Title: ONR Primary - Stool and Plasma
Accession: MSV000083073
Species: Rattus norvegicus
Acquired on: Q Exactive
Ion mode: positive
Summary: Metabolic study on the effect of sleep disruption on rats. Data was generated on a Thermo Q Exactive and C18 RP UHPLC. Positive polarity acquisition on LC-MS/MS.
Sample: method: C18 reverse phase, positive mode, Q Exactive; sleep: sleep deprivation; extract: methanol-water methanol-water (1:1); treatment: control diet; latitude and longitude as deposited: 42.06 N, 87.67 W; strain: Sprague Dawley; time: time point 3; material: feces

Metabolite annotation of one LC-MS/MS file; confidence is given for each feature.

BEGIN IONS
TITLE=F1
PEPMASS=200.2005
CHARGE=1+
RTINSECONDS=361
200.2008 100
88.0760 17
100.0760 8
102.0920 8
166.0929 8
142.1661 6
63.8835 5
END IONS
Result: C12H26NO+; most likely C12H25NO as [M+H]+. No structure assigned.
Candidates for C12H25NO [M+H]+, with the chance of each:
Dodecanamide, CCCCCCCCCCCC(N)=O (0.46)
N,N-Dimethyldecanamide, CCCCCCCCCC(=O)N(C)C (0.04)
not listed (0.50)
Fragment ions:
88.0760 = C4H10NO+ (C8H16 lost)
100.0760 = C5H10NO+ (C7H16 lost)
102.0920 = C5H12NO+ (C7H14 lost)
200.2008 = precursor

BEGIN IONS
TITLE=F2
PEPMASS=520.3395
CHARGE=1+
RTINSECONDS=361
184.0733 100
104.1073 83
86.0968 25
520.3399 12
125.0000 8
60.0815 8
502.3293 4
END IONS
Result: [M+H]+ of LPC 18:2, C26H50NO7P (rule-based lipid annotation).
Fragment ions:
60.0815 = C3H10N+
86.0968 = C5H12N+
104.1073 = C5H14NO+
125.0000 = C2H6O4P+
184.0733 = C5H15NO4P+
502.3293 = C26H49NO6P+ (H2O lost)
520.3399 = precursor

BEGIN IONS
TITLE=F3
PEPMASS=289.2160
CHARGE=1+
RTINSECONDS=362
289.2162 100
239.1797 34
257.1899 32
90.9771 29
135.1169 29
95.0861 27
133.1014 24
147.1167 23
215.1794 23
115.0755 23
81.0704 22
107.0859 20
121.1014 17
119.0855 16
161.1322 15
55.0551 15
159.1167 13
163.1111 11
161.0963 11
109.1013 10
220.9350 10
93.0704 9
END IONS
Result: The ion is C19H29O2+.
Fragment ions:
55.0551 = C4H7+
81.0704 = C6H9+
93.0704 = C7H9+ (C12H20O2 lost)
95.0861 = C7H11+ (C12H18O2 lost)
107.0859 = C8H11+ (C11H18O2 lost)
109.1013 = C8H13+ (C11H16O2 lost)
115.0755 = C6H11O2+ (C13H18 lost)
119.0855 = C9H11+ (C10H18O2 lost)
121.1014 = C9H13+ (C10H16O2 lost)
133.1014 = C10H13+ (C9H16O2 lost)
135.1169 = C10H15+ (C9H14O2 lost)
147.1167 = C11H15+ (C8H14O2 lost)
159.1167 = C12H15+ (C7H14O2 lost)
161.0963 = C11H13O+ (C8H16O lost)
161.1322 = C12H17+ (C7H12O2 lost)
163.1111 = C11H15O+ (C8H14O lost)
215.1794 = C16H23+ (C3H6O2 lost)
239.1797 = C18H23+ (CH6O2 lost)
257.1899 = C18H25O+ (CH4O lost)
289.2162 = precursor

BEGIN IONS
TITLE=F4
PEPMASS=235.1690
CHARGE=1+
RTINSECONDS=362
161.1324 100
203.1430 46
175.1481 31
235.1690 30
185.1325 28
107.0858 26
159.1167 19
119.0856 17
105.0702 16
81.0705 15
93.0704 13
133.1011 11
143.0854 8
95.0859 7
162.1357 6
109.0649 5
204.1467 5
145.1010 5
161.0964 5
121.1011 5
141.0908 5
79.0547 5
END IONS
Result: The ion is C15H23O2+.
Fragment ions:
79.0547 = C6H7+ (C9H16O2 lost)
81.0705 = C6H9+ (C9H14O2 lost)
93.0704 = C7H9+ (C8H14O2 lost)
95.0859 = C7H11+ (C8H12O2 lost)
105.0702 = C8H9+ (C7H14O2 lost)
107.0858 = C8H11+ (C7H12O2 lost)
109.0649 = C7H9O+ (C8H14O lost)
119.0856 = C9H11+ (C6H12O2 lost)
121.1011 = C9H13+ (C6H10O2 lost)
133.1011 = C10H13+ (C5H10O2 lost)
141.0908 = C8H13O2+ (C7H10 lost)
145.1010 = C11H13+ (C4H10O2 lost)
159.1167 = C12H15+ (C3H8O2 lost)
161.0964 = C11H13O+ (C4H10O lost)
161.1324 = C12H17+ (C3H6O2 lost)
175.1481 = C13H19+ (C2H4O2 lost)
185.1325 = C14H17+ (CH6O2 lost)
203.1430 = C14H19O+ (CH4O lost)
235.1690 = precursor

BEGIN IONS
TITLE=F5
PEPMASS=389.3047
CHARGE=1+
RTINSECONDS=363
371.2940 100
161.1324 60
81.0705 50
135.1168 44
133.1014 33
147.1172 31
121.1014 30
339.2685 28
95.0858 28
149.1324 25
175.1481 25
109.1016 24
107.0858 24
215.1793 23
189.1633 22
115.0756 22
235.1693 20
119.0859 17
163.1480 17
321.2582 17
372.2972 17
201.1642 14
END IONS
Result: The ion is C25H41O3+. Likely class: Steroids and steroid derivatives.
Candidates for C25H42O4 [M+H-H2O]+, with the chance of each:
Methyl Deoxycholate, COC(=O)CCC(C)C1CCC2C3CCC4CC(O)CCC4(C)C3CC(O)C12C (0.23)
COC1CCC2(C)C(CCC3C2CC(O)C2(C)C(C(C)CCC(=O)O)CCC32)C1 (0.03)
not listed (0.74)
Fragment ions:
81.0705 = C6H9+
95.0858 = C7H11+
107.0858 = C8H11+
109.1016 = C8H13+
115.0756 = C6H11O2+
119.0859 = C9H11+
121.1014 = C9H13+
133.1014 = C10H13+
135.1168 = C10H15+
147.1172 = C11H15+
149.1324 = C11H17+
161.1324 = C12H17+
163.1480 = C12H19+
175.1481 = C13H19+
189.1633 = C14H21+
201.1642 = C15H21+ (C10H20O3 lost)
215.1793 = C16H23+ (C9H18O3 lost)
235.1693 = C15H23O2+ (C10H18O lost)
321.2582 = C24H33+ (CH8O3 lost)
339.2685 = C24H35O+ (CH6O2 lost)
371.2940 = C25H39O2+ (H2O lost)

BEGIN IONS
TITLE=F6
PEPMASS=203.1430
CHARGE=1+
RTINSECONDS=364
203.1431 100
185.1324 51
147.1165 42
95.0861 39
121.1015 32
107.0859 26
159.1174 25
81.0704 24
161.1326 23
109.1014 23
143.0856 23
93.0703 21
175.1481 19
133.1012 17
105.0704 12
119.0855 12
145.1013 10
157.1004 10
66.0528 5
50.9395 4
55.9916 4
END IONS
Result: The ion is C14H19O+.
Fragment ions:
81.0704 = C6H9+ (C8H10O lost)
93.0703 = C7H9+ (C7H10O lost)
95.0861 = C7H11+ (C7H8O lost)
105.0704 = C8H9+ (C6H10O lost)
107.0859 = C8H11+ (C6H8O lost)
109.1014 = C8H13+ (C6H6O lost)
119.0855 = C9H11+ (C5H8O lost)
121.1015 = C9H13+ (C5H6O lost)
133.1012 = C10H13+ (C4H6O lost)
143.0856 = C11H11+ (C3H8O lost)
145.1013 = C11H13+ (C3H6O lost)
147.1165 = C11H15+ (C3H4O lost)
157.1004 = C12H13+ (C2H6O lost)
159.1174 = C12H15+ (C2H4O lost)
161.1326 = C12H17+ (C2H2O lost)
175.1481 = C13H19+ (CO lost)
185.1324 = C14H17+ (H2O lost)
203.1431 = precursor

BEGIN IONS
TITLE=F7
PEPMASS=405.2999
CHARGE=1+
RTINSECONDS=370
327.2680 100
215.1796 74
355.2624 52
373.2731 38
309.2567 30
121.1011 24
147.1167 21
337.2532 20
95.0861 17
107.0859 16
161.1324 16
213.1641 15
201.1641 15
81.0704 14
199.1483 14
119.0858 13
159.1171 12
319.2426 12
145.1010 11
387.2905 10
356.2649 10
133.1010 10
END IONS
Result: Level 3: C25H40O4 | [M+H]+ | methyl (3alpha)-3-hydroxy-12-oxocholan-24-oate or isomer | COC(=O)CCC(C)C1CCC2C3CCC4CC(O)CCC4(C)C3CC(=O)C12C. Class: Steroids and steroid derivatives.
Fragment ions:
81.0704 = C6H9+
95.0861 = C7H11+
107.0859 = C8H11+
119.0858 = C9H11+
121.1011 = C9H13+
133.1010 = C10H13+
145.1010 = C11H13+
147.1167 = C11H15+
159.1171 = C12H15+
161.1324 = C12H17+
199.1483 = C15H19+
201.1641 = C15H21+
213.1641 = C16H21+ (C9H20O4 lost)
215.1796 = C16H23+ (C9H18O4 lost)
319.2426 = C24H31+ (CH10O4 lost)
327.2680 = C23H35O+ (C2H6O3 lost)
337.2532 = C24H33O+ (CH8O3 lost)
355.2624 = C24H35O2+ (CH6O2 lost)
373.2731 = C24H37O3+ (CH4O lost)
387.2905 = C25H39O3+ (H2O lost)

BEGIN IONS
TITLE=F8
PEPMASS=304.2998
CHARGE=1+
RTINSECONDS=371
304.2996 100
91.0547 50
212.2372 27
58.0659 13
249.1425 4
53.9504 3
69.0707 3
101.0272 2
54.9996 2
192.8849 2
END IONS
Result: [M]+ of C21H38N: Benzododecinium, CCCCCCCCCCCC[N+](C)(C)Cc1ccccc1, or an isomer much like it. Likely class: Benzene and substituted derivatives.
Candidates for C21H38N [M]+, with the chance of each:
Benzododecinium, CCCCCCCCCCCC[N+](C)(C)Cc1ccccc1 (0.95)
not listed (0.05)
Fragment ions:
58.0659 = C3H8N+
69.0707 = C5H9+
91.0547 = C7H7+
212.2372 = C14H30N+ (C7H8 lost)
304.2996 = precursor

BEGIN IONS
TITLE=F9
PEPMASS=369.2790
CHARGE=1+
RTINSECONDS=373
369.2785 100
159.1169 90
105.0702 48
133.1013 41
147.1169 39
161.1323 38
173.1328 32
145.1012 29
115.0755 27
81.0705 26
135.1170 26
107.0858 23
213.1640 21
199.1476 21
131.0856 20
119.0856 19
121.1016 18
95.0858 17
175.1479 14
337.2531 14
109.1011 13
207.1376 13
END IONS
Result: The ion is C25H37O2+.
Fragment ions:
81.0705 = C6H9+
95.0858 = C7H11+
105.0702 = C8H9+
107.0858 = C8H11+
109.1011 = C8H13+
115.0755 = C6H11O2+
119.0856 = C9H11+
121.1016 = C9H13+
131.0856 = C10H11+
133.1013 = C10H13+
135.1170 = C10H15+
145.1012 = C11H13+
147.1169 = C11H15+
159.1169 = C12H15+
161.1323 = C12H17+
173.1328 = C13H17+ (C12H20O2 lost)
175.1479 = C13H19+ (C12H18O2 lost)
199.1476 = C15H19+ (C10H18O2 lost)
207.1376 = C13H19O2+ (C12H18 lost)
213.1640 = C16H21+ (C9H16O2 lost)
337.2531 = C24H33O+ (CH4O lost)
369.2785 = precursor

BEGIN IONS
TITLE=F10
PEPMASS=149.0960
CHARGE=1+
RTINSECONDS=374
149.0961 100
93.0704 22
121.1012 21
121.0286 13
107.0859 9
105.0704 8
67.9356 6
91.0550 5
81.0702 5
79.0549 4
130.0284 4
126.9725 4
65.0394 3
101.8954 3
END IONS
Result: The ion is C10H13O+.
Fragment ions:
65.0394 = C5H5+ (C5H8O lost)
79.0549 = C6H7+ (C4H6O lost)
81.0702 = C6H9+ (C4H4O lost)
91.0550 = C7H7+ (C3H6O lost)
93.0704 = C7H9+ (C3H4O lost)
105.0704 = C8H9+ (C2H4O lost)
107.0859 = C8H11+ (C2H2O lost)
121.1012 = C9H13+ (CO lost)
149.0961 = precursor

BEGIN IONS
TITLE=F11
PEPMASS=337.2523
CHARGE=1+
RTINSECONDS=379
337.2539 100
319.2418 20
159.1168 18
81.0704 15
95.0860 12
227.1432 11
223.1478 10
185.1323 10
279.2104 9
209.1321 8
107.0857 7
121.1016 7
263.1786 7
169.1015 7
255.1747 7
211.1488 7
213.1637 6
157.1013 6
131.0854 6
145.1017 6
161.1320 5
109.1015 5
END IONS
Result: Tentative composition C24H33O+. May be an in-source fragment.
Fragment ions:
81.0704 = C6H9+
95.0860 = C7H11+
107.0857 = C8H11+
109.1015 = C8H13+
121.1016 = C9H13+
131.0854 = C10H11+
145.1017 = C11H13+ (C13H20O lost)
157.1013 = C12H13+ (C12H20O lost)
159.1168 = C12H15+ (C12H18O lost)
161.1320 = C12H17+ (C12H16O lost)
169.1015 = C13H13+ (C11H20O lost)
185.1323 = C14H17+ (C10H16O lost)
209.1321 = C16H17+ (C8H16O lost)
211.1488 = C16H19+ (C8H14O lost)
213.1637 = C16H21+ (C8H12O lost)
223.1478 = C17H19+ (C7H14O lost)
227.1432 = C16H19O+ (C8H14 lost)
255.1747 = C18H23O+ (C6H10 lost)
279.2104 = C21H27+ (C3H6O lost)
319.2418 = C24H31+ (H2O lost)
337.2539 = precursor

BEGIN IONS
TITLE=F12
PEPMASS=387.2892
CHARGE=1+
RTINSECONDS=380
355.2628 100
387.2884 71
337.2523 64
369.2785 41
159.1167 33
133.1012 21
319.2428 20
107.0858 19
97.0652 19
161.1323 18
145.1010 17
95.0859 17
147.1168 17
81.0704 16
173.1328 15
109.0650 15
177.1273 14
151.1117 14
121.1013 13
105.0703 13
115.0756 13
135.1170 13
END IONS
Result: The ion is C25H39O3+. Likely class: Steroids and steroid derivatives.
Fragment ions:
81.0704 = C6H9+
95.0859 = C7H11+
97.0652 = C6H9O+
105.0703 = C8H9+
107.0858 = C8H11+
109.0650 = C7H9O+
115.0756 = C6H11O2+
121.1013 = C9H13+
133.1012 = C10H13+
135.1170 = C10H15+
145.1010 = C11H13+
147.1168 = C11H15+
151.1117 = C10H15O+
159.1167 = C12H15+
161.1323 = C12H17+
173.1328 = C13H17+
177.1273 = C12H17O+
319.2428 = C24H31+ (CH8O3 lost)
337.2523 = C24H33O+ (CH6O2 lost)
355.2628 = C24H35O2+ (CH4O lost)
369.2785 = C25H37O2+ (H2O lost)
387.2884 = precursor

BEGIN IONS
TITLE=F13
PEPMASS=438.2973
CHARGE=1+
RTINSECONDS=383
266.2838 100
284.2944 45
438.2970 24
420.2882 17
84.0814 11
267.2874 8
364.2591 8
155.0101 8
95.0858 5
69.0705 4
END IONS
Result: [M+H]+ of LPE O-16:1, C21H44NO6P; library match, given at the level the spectrum supports. (ether lysophosphatidylethanolamine).
Fragment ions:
84.0814 = C5H10N+
95.0858 = C7H11+
155.0101 = C3H8O5P+
266.2838 = C18H36N+ (C3H9O6P lost)
284.2944 = C18H38NO+ (C3H7O5P lost)
420.2882 = C21H43NO5P+ (H2O lost)
438.2970 = precursor

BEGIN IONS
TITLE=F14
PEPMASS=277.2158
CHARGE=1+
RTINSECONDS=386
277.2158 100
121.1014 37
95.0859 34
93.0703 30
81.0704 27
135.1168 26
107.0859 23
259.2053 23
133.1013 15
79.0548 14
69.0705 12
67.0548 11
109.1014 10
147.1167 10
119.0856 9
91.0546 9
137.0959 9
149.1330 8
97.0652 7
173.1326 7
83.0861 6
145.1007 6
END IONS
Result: The ion is C18H29O2+.
Fragment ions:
67.0548 = C5H7+
69.0705 = C5H9+
79.0548 = C6H7+ (C12H22O2 lost)
81.0704 = C6H9+ (C12H20O2 lost)
83.0861 = C6H11+ (C12H18O2 lost)
91.0546 = C7H7+ (C11H22O2 lost)
93.0703 = C7H9+ (C11H20O2 lost)
95.0859 = C7H11+ (C11H18O2 lost)
97.0652 = C6H9O+ (C12H20O lost)
107.0859 = C8H11+ (C10H18O2 lost)
109.1014 = C8H13+ (C10H16O2 lost)
119.0856 = C9H11+ (C9H18O2 lost)
121.1014 = C9H13+ (C9H16O2 lost)
133.1013 = C10H13+ (C8H16O2 lost)
135.1168 = C10H15+ (C8H14O2 lost)
137.0959 = C9H13O+ (C9H16O lost)
145.1007 = C11H13+ (C7H16O2 lost)
147.1167 = C11H15+ (C7H14O2 lost)
149.1330 = C11H17+ (C7H12O2 lost)
173.1326 = C13H17+ (C5H12O2 lost)
259.2053 = C18H27O+ (H2O lost)
277.2158 = precursor

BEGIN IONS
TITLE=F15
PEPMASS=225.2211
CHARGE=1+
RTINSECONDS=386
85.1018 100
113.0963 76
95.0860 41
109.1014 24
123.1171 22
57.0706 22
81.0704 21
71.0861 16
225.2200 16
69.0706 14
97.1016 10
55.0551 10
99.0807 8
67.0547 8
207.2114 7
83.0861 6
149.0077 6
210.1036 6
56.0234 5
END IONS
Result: The ion is C15H29O+.
Fragment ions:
55.0551 = C4H7+ (C11H22O lost)
57.0706 = C4H9+ (C11H20O lost)
67.0547 = C5H7+ (C10H22O lost)
69.0706 = C5H9+ (C10H20O lost)
71.0861 = C5H11+ (C10H18O lost)
81.0704 = C6H9+ (C9H20O lost)
83.0861 = C6H11+ (C9H18O lost)
85.1018 = C6H13+ (C9H16O lost)
95.0860 = C7H11+ (C8H18O lost)
97.1016 = C7H13+ (C8H16O lost)
99.0807 = C6H11O+ (C9H18 lost)
109.1014 = C8H13+ (C7H16O lost)
113.0963 = C7H13O+ (C8H16 lost)
123.1171 = C9H15+ (C6H14O lost)
207.2114 = C15H27+ (H2O lost)
225.2200 = precursor

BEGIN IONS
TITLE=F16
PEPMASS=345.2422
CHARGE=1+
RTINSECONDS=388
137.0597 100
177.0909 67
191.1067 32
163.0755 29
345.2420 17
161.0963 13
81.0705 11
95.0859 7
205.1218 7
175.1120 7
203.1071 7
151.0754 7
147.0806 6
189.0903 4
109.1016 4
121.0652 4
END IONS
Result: The ion is C22H33O3+.
Fragment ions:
81.0705 = C6H9+
95.0859 = C7H11+
109.1016 = C8H13+
121.0652 = C8H9O+
137.0597 = C8H9O2+
147.0806 = C10H11O+ (C12H22O2 lost)
151.0754 = C9H11O2+ (C13H22O lost)
161.0963 = C11H13O+ (C11H20O2 lost)
163.0755 = C10H11O2+ (C12H22O lost)
175.1120 = C12H15O+ (C10H18O2 lost)
177.0909 = C11H13O2+ (C11H20O lost)
189.0903 = C12H13O2+ (C10H20O lost)
191.1067 = C12H15O2+ (C10H18O lost)
203.1071 = C13H15O2+ (C9H18O lost)
205.1218 = C13H17O2+ (C9H16O lost)
345.2420 = precursor

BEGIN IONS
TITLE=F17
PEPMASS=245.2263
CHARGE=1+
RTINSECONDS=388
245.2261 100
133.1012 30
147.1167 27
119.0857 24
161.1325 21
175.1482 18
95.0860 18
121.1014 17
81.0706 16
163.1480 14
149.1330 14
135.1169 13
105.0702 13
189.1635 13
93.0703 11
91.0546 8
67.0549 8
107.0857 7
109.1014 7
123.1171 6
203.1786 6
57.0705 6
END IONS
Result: The ion is C18H29+.
Fragment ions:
57.0705 = C4H9+ (C14H20 lost)
67.0549 = C5H7+ (C13H22 lost)
81.0706 = C6H9+ (C12H20 lost)
91.0546 = C7H7+ (C11H22 lost)
93.0703 = C7H9+ (C11H20 lost)
95.0860 = C7H11+ (C11H18 lost)
105.0702 = C8H9+ (C10H20 lost)
107.0857 = C8H11+ (C10H18 lost)
109.1014 = C8H13+ (C10H16 lost)
119.0857 = C9H11+ (C9H18 lost)
121.1014 = C9H13+ (C9H16 lost)
123.1171 = C9H15+ (C9H14 lost)
133.1012 = C10H13+ (C8H16 lost)
135.1169 = C10H15+ (C8H14 lost)
147.1167 = C11H15+ (C7H14 lost)
149.1330 = C11H17+ (C7H12 lost)
161.1325 = C12H17+ (C6H12 lost)
163.1480 = C12H19+ (C6H10 lost)
175.1482 = C13H19+ (C5H10 lost)
189.1635 = C14H21+ (C4H8 lost)
245.2261 = precursor

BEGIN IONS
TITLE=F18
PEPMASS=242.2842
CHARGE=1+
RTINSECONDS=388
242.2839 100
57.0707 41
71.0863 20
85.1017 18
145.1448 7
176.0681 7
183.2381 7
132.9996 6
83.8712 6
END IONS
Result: The ion is C16H36N+. Likely class: Organonitrogen compounds.
Fragment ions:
57.0707 = C4H9+ (C12H27N lost)
71.0863 = C5H11+ (C11H25N lost)
85.1017 = C6H13+ (C10H23N lost)
242.2839 = precursor

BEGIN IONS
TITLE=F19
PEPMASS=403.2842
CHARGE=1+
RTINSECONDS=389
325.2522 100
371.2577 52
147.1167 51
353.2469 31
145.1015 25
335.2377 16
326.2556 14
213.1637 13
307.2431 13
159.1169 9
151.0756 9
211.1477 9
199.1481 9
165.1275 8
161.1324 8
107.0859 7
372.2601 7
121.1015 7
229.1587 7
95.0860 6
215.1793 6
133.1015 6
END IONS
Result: The ion is C25H39O4+.
Fragment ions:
95.0860 = C7H11+
107.0859 = C8H11+
121.1015 = C9H13+
133.1015 = C10H13+
145.1015 = C11H13+
147.1167 = C11H15+
151.0756 = C9H11O2+
159.1169 = C12H15+
161.1324 = C12H17+
165.1275 = C11H17O+
199.1481 = C15H19+
211.1477 = C16H19+ (C9H20O4 lost)
213.1637 = C16H21+ (C9H18O4 lost)
215.1793 = C16H23+ (C9H16O4 lost)
229.1587 = C16H21O+ (C9H18O3 lost)
307.2431 = C23H31+ (C2H8O4 lost)
325.2522 = C23H33O+ (C2H6O3 lost)
335.2377 = C24H31O+ (CH8O3 lost)
353.2469 = C24H33O2+ (CH6O2 lost)
371.2577 = C24H35O3+ (CH4O lost)

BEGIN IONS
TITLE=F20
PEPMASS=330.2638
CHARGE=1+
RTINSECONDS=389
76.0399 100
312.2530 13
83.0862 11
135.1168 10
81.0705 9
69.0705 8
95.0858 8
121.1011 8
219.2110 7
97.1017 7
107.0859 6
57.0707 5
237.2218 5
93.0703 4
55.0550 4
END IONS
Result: C18H35NO4, seen as [M+H]+. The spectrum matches 3-hydroxyhexadecanoyl glycine, CCCCCCCCCCCCCC(O)CC(=O)NCC(=O)O (MSI level 2). The spectrum does not place double bonds or branches. Class: Organic acids and derivatives > Carboxylic acids and derivatives.
Fragment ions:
55.0550 = C4H7+
57.0707 = C4H9+
69.0705 = C5H9+
76.0399 = C2H6NO2+
81.0705 = C6H9+
83.0862 = C6H11+
93.0703 = C7H9+
95.0858 = C7H11+
97.1017 = C7H13+
107.0859 = C8H11+
121.1011 = C9H13+
135.1168 = C10H15+ (C8H21NO4 lost)
219.2110 = C16H27+ (C2H9NO4 lost)
237.2218 = C16H29O+ (C2H7NO3 lost)
312.2530 = C18H34NO3+ (H2O lost)
